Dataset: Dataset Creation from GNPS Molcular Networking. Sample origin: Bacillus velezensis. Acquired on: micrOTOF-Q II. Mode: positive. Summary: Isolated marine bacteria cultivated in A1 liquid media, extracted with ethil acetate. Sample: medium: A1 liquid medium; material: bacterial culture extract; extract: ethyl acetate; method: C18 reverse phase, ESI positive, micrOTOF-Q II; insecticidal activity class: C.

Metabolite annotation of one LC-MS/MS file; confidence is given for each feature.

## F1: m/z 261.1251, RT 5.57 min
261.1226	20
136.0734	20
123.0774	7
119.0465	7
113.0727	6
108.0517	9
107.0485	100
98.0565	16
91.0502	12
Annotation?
C14H16N2O3, [M+H]+: cyclo(tyrosyl-prolyl) or an isomer (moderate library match). c1cc(O)ccc1CC1N=C(O)C2CCCN2C1=O.
Fragment ions: 91.0502 C2H7N2O2+; 107.0485 C7H7O+; 136.0734 C8H10NO+; 261.1226 C14H17N2O3+ (precursor)

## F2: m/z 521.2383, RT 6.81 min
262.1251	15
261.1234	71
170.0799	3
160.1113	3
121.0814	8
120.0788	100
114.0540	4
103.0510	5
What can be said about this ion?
Composition C28H33N4O6+; not identified further. Class: Carboxylic acids and derivatives.
Fragment ions: 103.0510 C3H7N2O2+; 120.0788 C8H10N+

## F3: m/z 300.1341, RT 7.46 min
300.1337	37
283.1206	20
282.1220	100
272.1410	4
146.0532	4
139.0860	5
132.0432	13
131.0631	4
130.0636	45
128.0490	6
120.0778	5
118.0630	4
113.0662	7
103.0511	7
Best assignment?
C16H18N3O3+; most likely C16H17N3O3 as [M+H]+. No structure assigned.
Ranked candidates for C16H17N3O3 [M+H]+: O=C1C2CC3(O)c4ccccc4NC3N2C(=O)C2CCCN12, p=48%; something else, p=52%
Fragment ions: 103.0511 C3H7N2O2+; 128.0490 C9H6N+; 130.0636 C9H8N+; 132.0432 C8H6NO+; 139.0860 C7H11N2O+; 272.1410 C15H18N3O2+ (CO lost); 282.1220 C16H16N3O2+ (H2O lost); 300.1337 C16H18N3O3+ (precursor)

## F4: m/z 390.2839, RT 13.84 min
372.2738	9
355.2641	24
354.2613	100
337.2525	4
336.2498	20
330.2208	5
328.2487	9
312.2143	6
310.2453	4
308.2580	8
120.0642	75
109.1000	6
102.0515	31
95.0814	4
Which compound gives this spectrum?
C20H40NO6+; most likely C20H39NO6 as [M+H]+. No structure assigned.
Ranked candidates for C20H39NO6 [M+H]+: CC(O)C(NC(=O)CCCCCCCC(O)CCCCCCCO)C(=O)O (in silico), p=6%; CC(O)C(NC(=O)CCCCCCCCC(O)CCCCCCO)C(=O)O (in silico), p=4%; CCCCCCC(O)C(O)CCCCCCCC(=O)NC(C(=O)O)C(C)O (in silico), p=4%; something else, p=86%
Fragment ions: 109.1000 C8H13+; 120.0642 C4H10NO3+; 308.2580 C19H34NO2+ (CH6O4 lost); 312.2143 C17H30NO4+ (C3H10O2 lost); 328.2487 C18H34NO4+ (C2H6O2 lost); 336.2498 C20H34NO3+ (3 H2O lost); 354.2613 C20H36NO4+ (2 H2O lost); 372.2738 C20H38NO5+ (H2O lost)

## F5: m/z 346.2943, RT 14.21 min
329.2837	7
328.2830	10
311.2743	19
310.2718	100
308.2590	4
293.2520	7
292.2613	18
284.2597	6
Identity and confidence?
C19H40NO4+; most likely C19H39NO4 as [M+H]+. No structure assigned.
Fragment ions: 284.2597 C17H34NO2+ (C2H6O2 lost); 292.2613 C19H34NO+ (3 H2O lost); 310.2718 C19H36NO2+ (2 H2O lost); 328.2830 C19H38NO3+ (H2O lost)

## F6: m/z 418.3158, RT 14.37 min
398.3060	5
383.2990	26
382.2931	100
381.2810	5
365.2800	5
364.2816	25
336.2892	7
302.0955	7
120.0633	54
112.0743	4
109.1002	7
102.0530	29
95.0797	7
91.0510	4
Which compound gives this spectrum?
C22H44NO6+; most likely C22H43NO6 as [M+H]+. No structure assigned. Class: Carboxylic acids and derivatives.
Ranked candidates for C22H43NO6 [M+H]+: 2-(9,10-dihydroxyoctadecanoylamino)-3-hydroxybutanoic acid, CCCCCCCCC(O)C(O)CCCCCCCC(=O)NC(C(=O)O)C(C)O, p=11%; something else, p=89%
Fragment ions: 102.0530 C4H8NO2+; 109.1002 C8H13+; 120.0633 C4H10NO3+; 336.2892 C21H38NO2+ (CH6O4 lost); 364.2816 C22H38NO3+ (3 H2O lost); 382.2931 C22H40NO4+ (2 H2O lost)

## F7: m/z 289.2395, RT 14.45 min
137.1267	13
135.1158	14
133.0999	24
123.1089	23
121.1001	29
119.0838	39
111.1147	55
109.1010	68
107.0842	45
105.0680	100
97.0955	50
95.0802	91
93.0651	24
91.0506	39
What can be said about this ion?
C16H33O4+; most likely C16H32O4 as [M+H]+. No structure assigned.
Fragment ions: 105.0680 C8H9+; 107.0842 C8H11+; 109.1010 C8H13+; 111.1147 C8H15+; 119.0838 C9H11+; 121.1001 C9H13+; 133.0999 C10H13+; 135.1158 C10H15+

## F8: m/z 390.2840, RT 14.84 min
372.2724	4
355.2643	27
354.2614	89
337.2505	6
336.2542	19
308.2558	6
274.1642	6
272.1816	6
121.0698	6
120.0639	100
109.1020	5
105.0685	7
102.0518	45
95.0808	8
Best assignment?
C20H40NO6+; most likely C20H39NO6 as [M+H]+. No structure assigned.
Ranked candidates for C20H39NO6 [M+H]+: CC(O)C(NC(=O)CCCCCCCC(O)CCCCCCCO)C(=O)O (in silico), p=6%; CC(O)C(NC(=O)CCCCCCCCC(O)CCCCCCO)C(=O)O (in silico), p=4%; CCCCCCC(O)C(O)CCCCCCCC(=O)NC(C(=O)O)C(C)O (in silico), p=4%; something else, p=86%
Fragment ions: 105.0685 C8H9+; 109.1020 C8H13+; 120.0639 C4H10NO3+; 272.1816 C14H26NO4+; 274.1642 C13H24NO5+; 308.2558 C19H34NO2+ (CH6O4 lost); 336.2542 C20H34NO3+ (3 H2O lost); 354.2614 C20H36NO4+ (2 H2O lost); 372.2724 C20H38NO5+ (H2O lost)

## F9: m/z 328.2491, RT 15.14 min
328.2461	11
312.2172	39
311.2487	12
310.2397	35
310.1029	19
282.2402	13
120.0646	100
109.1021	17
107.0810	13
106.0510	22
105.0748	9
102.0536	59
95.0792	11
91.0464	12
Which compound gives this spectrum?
Composition C18H34NO4+; not identified further. Class: Carboxylic acids and derivatives.
Fragment ions: 102.0536 C4H8NO2+; 106.0510 C3H8NO3+; 109.1021 C8H13+; 120.0646 C4H10NO3+; 282.2402 C17H32NO2+ (CH2O2 lost); 310.2397 C18H32NO3+ (H2O lost); 312.2172 C17H30NO4+ (CH4 lost); 328.2461 C18H34NO4+ (precursor)

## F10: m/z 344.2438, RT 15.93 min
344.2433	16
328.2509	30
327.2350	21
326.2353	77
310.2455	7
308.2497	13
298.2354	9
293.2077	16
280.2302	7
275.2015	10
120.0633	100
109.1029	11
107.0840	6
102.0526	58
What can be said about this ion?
C18H34NO5+; most likely C18H33NO5 as [M+H]+. No structure assigned.
Fragment ions: 102.0526 C4H8NO2+; 107.0840 C8H11+; 120.0633 C4H10NO3+; 298.2354 C17H32NO3+ (CH2O2 lost); 344.2433 C18H34NO5+ (precursor)

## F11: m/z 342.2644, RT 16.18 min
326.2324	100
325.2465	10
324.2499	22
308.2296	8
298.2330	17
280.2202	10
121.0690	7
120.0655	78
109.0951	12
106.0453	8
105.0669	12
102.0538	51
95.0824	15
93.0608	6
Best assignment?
Composition C19H36NO4+; not identified further. Class: Carboxylic acids and derivatives.
Fragment ions: 102.0538 C4H8NO2+; 120.0655 C4H10NO3+; 298.2330 C17H32NO3+ (C2H4O lost); 324.2499 C19H34NO3+ (H2O lost); 326.2324 C18H32NO4+ (CH4 lost)

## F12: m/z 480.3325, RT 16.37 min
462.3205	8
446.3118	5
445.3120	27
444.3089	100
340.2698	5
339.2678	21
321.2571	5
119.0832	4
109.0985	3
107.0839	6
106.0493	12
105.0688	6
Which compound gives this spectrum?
Composition C27H46NO6+; not identified further.
Fragment ions: 105.0688 C8H9+; 106.0493 C3H8NO3+; 107.0839 C8H11+; 119.0832 C9H11+; 321.2571 C24H33+; 339.2678 C24H35O+; 444.3089 C27H42NO4+ (2 H2O lost); 462.3205 C27H44NO5+ (H2O lost)

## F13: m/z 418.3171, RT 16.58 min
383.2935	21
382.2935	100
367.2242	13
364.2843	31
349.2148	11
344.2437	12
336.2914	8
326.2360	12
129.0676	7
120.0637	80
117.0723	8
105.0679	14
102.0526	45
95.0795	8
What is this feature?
C22H44NO6+; most likely C22H43NO6 as [M+H]+. No structure assigned. Class: Carboxylic acids and derivatives.
Ranked candidates for C22H43NO6 [M+H]+: 2-(9,10-dihydroxyoctadecanoylamino)-3-hydroxybutanoic acid, CCCCCCCCC(O)C(O)CCCCCCCC(=O)NC(C(=O)O)C(C)O, p=11%; something else, p=89%
Fragment ions: 102.0526 C4H8NO2+; 105.0679 C8H9+; 120.0637 C4H10NO3+; 129.0676 C10H9+; 336.2914 C21H38NO2+ (CH6O4 lost); 344.2437 C18H34NO5+ (C4H10O lost); 364.2843 C22H38NO3+ (3 H2O lost); 382.2935 C22H40NO4+ (2 H2O lost)

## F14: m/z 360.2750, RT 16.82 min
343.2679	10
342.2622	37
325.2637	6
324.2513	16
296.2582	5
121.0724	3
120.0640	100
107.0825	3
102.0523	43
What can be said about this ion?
C19H38NO5+; most likely C19H37NO5 as [M+H]+. No structure assigned. Class: Carboxylic acids and derivatives.
Ranked candidates for C19H37NO5 [M+H]+: CC(O)C(NC(=O)CCCCCCCCCCCCCCO)C(=O)O (in silico), p=9%; CCCCCCCCCCCCC(O)CC(=O)NC(C(=O)O)C(C)O (in silico), p=5%; 4-hydroxy-2-(3-hydroxypentadecanoylamino)butanoic acid, CCCCCCCCCCCCC(O)CC(=O)NC(CCO)C(=O)O (in silico), p=3%; something else, p=83%
Fragment ions: 120.0640 C4H10NO3+; 296.2582 C18H34NO2+ (CH2O2 + H2O lost); 324.2513 C19H34NO3+ (2 H2O lost); 342.2622 C19H36NO4+ (H2O lost)

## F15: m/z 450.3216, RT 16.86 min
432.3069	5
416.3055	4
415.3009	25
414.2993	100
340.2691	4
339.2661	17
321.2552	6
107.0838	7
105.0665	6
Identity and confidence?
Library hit: glycodeoxycholic acid; C26H43NO5; [M+H]+; CC(CCC(=O)NCC(=O)O)C1CCC2C3CCC4CC(O)CCC4(C)C3CC(O)C12C. Ambiguous: Glycohyodeoxycholic acid (CC(CCC(=O)NCC(=O)O)C1CCC2C3CC(O)C4CC(O)CCC4(C)C3CCC12C) fits too.
Fragment ions: 321.2552 C24H33+; 339.2661 C24H35O+; 414.2993 C26H40NO3+ (2 H2O lost); 432.3069 C26H42NO4+ (H2O lost)

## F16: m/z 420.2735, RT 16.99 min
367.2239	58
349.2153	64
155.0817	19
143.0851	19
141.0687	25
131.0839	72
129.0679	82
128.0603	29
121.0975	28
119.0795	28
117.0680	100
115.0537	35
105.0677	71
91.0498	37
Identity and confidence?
C24H38NO5+; most likely C24H34O5 as [M+NH4]+. No structure assigned.
Fragment ions: 105.0677 C8H9+; 115.0537 C9H7+; 117.0680 C9H9+; 129.0679 C10H9+; 131.0839 C10H11+; 141.0687 C11H9+; 143.0851 C11H11+; 349.2153 C24H29O2+ (H9NO3 lost); 367.2239 C24H31O3+ (2 H2O + NH3 lost)

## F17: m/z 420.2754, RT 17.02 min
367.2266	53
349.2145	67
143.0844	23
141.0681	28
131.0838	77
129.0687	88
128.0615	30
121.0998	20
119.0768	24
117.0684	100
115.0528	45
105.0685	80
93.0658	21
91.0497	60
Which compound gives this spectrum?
C24H38NO5+; most likely C24H34O5 as [M+NH4]+. No structure assigned.
Fragment ions: 105.0685 C8H9+; 115.0528 C9H7+; 117.0684 C9H9+; 121.0998 C9H13+; 129.0687 C10H9+; 131.0838 C10H11+; 141.0681 C11H9+; 143.0844 C11H11+; 349.2145 C24H29O2+ (H9NO3 lost); 367.2266 C24H31O3+ (2 H2O + NH3 lost)

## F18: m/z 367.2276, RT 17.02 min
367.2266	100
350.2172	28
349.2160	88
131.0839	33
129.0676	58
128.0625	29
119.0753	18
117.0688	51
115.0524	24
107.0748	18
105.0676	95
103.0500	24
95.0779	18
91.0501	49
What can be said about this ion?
Composition C24H31O3+; not identified further.
Fragment ions: 105.0676 C8H9+; 115.0524 C9H7+; 117.0688 C9H9+; 129.0676 C10H9+; 131.0839 C10H11+; 349.2160 C24H29O2+ (H2O lost); 367.2266 C24H31O3+ (precursor)

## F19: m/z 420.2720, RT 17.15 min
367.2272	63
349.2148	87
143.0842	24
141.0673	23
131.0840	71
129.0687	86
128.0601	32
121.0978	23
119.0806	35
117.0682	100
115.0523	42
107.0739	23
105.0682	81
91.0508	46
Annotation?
C24H38NO5+; most likely C24H34O5 as [M+NH4]+. No structure assigned.
Fragment ions: 105.0682 C8H9+; 115.0523 C9H7+; 117.0682 C9H9+; 129.0687 C10H9+; 131.0840 C10H11+; 141.0673 C11H9+; 143.0842 C11H11+; 349.2148 C24H29O2+ (H9NO3 lost); 367.2272 C24H31O3+ (2 H2O + NH3 lost)

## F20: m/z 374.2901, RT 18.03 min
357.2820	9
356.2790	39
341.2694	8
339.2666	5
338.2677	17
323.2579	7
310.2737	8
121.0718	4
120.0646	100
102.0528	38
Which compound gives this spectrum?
C20H40NO5+; most likely C20H39NO5 as [M+H]+. No structure assigned. Class: Carboxylic acids and derivatives.
Fragment ions: 102.0528 C4H8NO2+; 120.0646 C4H10NO3+; 310.2737 C19H36NO2+ (CH2O2 + H2O lost); 338.2677 C20H36NO3+ (2 H2O lost); 356.2790 C20H38NO4+ (H2O lost)

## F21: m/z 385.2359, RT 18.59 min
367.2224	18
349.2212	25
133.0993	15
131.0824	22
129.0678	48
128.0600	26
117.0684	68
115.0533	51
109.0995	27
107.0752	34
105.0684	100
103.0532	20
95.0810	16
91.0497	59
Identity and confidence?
Composition C24H33O4+; not identified further.
Fragment ions: 103.0532 C8H7+; 105.0684 C8H9+; 109.0995 C8H13+; 115.0533 C9H7+; 117.0684 C9H9+; 129.0678 C10H9+; 133.0993 C10H13+; 367.2224 C24H31O3+ (H2O lost)

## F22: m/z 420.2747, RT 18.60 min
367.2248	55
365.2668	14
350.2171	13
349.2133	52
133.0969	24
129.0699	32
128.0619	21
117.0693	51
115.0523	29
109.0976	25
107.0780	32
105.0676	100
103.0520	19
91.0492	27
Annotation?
C24H38NO5+; most likely C24H34O5 as [M+NH4]+. No structure assigned.
Fragment ions: 103.0520 C8H7+; 105.0676 C8H9+; 115.0523 C9H7+; 117.0693 C9H9+; 129.0699 C10H9+; 349.2133 C24H29O2+ (H9NO3 lost); 365.2668 C22H37O4+ (C2HNO lost); 367.2248 C24H31O3+ (2 H2O + NH3 lost)

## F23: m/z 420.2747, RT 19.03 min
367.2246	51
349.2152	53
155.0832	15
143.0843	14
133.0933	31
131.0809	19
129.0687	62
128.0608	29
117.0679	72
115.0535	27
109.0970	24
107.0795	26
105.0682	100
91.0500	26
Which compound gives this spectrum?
C24H38NO5+; most likely C24H34O5 as [M+NH4]+. No structure assigned.
Fragment ions: 105.0682 C8H9+; 115.0535 C9H7+; 117.0679 C9H9+; 129.0687 C10H9+; 143.0843 C11H11+; 155.0832 C12H11+; 349.2152 C24H29O2+ (H9NO3 lost); 367.2246 C24H31O3+ (2 H2O + NH3 lost)

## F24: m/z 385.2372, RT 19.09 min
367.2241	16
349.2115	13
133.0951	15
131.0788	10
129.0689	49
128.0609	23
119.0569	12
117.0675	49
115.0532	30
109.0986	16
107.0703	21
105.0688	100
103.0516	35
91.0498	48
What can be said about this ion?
Composition C24H33O4+; not identified further.
Fragment ions: 105.0688 C8H9+; 107.0703 C4H11O3+; 115.0532 C9H7+; 117.0675 C9H9+; 129.0689 C10H9+; 349.2115 C24H29O2+ (2 H2O lost); 367.2241 C24H31O3+ (H2O lost)

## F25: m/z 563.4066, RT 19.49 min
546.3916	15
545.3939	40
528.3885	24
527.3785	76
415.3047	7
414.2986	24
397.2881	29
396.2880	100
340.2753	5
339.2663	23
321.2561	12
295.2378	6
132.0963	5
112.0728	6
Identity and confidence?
C32H55N2O6+; most likely C32H54N2O6 as [M+H]+. No structure assigned.
Fragment ions: 414.2986 C26H40NO3+; 527.3785 C32H51N2O4+ (2 H2O lost); 545.3939 C32H53N2O5+ (H2O lost)

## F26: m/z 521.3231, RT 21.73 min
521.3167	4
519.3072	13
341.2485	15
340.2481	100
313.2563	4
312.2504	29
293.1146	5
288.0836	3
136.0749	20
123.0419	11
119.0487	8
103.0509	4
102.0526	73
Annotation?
C28H45N2O7+; most likely C28H44N2O7 as [M+H]+. No structure assigned. Class: Carboxylic acids and derivatives.
Ranked candidates for C28H44N2O7 [M+H]+: CCCCCCCCCCCCCC(=O)NC(CCC(=O)O)C(=O)NC(Cc1ccc(O)cc1)C(=O)O (in silico), p=10%; CCCCCCCCCCCCCC(=O)NC(Cc1ccc(O)cc1)C(=O)NC(CCC(=O)O)C(=O)O (in silico), p=5%; something else, p=85%
Fragment ions: 102.0526 C4H8NO2+; 119.0487 C8H7O+; 123.0419 C7H7O2+; 136.0749 C8H10NO+; 293.1146 C14H17N2O5+; 312.2504 C18H34NO3+; 340.2481 C19H34NO4+; 521.3167 C28H45N2O7+ (precursor)

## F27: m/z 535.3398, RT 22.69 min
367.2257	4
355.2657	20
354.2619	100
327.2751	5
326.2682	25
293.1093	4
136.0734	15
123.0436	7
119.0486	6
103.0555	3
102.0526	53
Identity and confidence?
C29H47N2O7+; most likely C29H46N2O7 as [M+H]+. No structure assigned. Class: Carboxylic acids and derivatives.
Fragment ions: 102.0526 C4H8NO2+; 119.0486 C8H7O+; 123.0436 C7H7O2+; 136.0734 C8H10NO+; 326.2682 C19H36NO3+; 354.2619 C20H36NO4+

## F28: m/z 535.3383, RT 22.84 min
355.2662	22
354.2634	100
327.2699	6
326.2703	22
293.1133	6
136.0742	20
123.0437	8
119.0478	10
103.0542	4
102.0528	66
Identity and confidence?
C29H47N2O7+; most likely C29H46N2O7 as [M+H]+. No structure assigned.
Fragment ions: 102.0528 C4H8NO2+; 119.0478 C8H7O+; 123.0437 C7H7O2+; 136.0742 C8H10NO+; 327.2699 C23H35O+; 354.2634 C20H36NO4+

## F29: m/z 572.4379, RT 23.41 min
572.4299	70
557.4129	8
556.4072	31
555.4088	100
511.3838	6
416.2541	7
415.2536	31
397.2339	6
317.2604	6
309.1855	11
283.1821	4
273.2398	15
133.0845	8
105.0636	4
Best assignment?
Composition C28H62NO10+; not identified further. Class: Organooxygen compounds.
Fragment ions: 133.0845 C6H13O3+; 273.2398 C16H33O3+; 415.2536 C18H39O10+; 511.3838 C26H55O9+ (C2H7NO lost); 555.4088 C28H59O10+ (NH3 lost); 556.4072 C27H58NO10+ (CH4 lost)

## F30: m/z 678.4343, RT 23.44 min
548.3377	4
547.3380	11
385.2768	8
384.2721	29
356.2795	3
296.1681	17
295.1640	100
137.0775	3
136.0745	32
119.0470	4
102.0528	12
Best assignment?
C36H60N3O9+; most likely C36H59N3O9 as [M+H]+. No structure assigned. Class: Polypeptides.
Fragment ions: 102.0528 C4H8NO2+; 136.0745 C8H10NO+; 295.1640 C15H23N2O4+; 548.3377 C34H46NO5+

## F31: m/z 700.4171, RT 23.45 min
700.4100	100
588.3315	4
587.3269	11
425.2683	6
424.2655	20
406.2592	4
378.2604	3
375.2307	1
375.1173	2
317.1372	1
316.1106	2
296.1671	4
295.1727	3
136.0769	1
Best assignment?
C36H59N3NaO9+; most likely C36H59N3O9 as [M+Na]+. No structure assigned. Class: Polypeptides. Another ion of the same compound would help confirm this.
Fragment ions: 136.0769 C8H10NO+; 295.1727 C13H27O7+; 296.1671 C12H26NO7+; 700.4100 C36H59N3NaO9+ (precursor)

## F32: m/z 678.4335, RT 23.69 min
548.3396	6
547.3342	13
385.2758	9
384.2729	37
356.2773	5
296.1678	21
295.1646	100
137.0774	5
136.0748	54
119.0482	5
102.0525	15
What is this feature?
C36H60N3O9+; most likely C36H59N3O9 as [M+H]+. No structure assigned.
Fragment ions: 119.0482 C8H7O+; 136.0748 C8H10NO+; 356.2773 C20H38NO4+

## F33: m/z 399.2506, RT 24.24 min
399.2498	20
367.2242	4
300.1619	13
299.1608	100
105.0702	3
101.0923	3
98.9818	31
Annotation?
[M+H]+ of C18H39O7P: Tri(butoxyethyl)phosphate, CCCCOCCOP(=O)(OCCOCCCC)OCCOCCCC, or an isomer much like it. Class: Organic phosphoric acids and derivatives.
Ranked candidates for C18H39O7P [M+H]+: Tri(butoxyethyl)phosphate, CCCCOCCOP(=O)(OCCOCCCC)OCCOCCCC, p=64%; tris[1-(2-methylpropoxy)ethyl] phosphate, CC(C)COC(C)OP(=O)(OC(C)OCC(C)C)OC(C)OCC(C)C, p=10%; something else, p=26%
Fragment ions: 299.1608 C12H28O6P+; 399.2498 C18H40O7P+ (precursor)
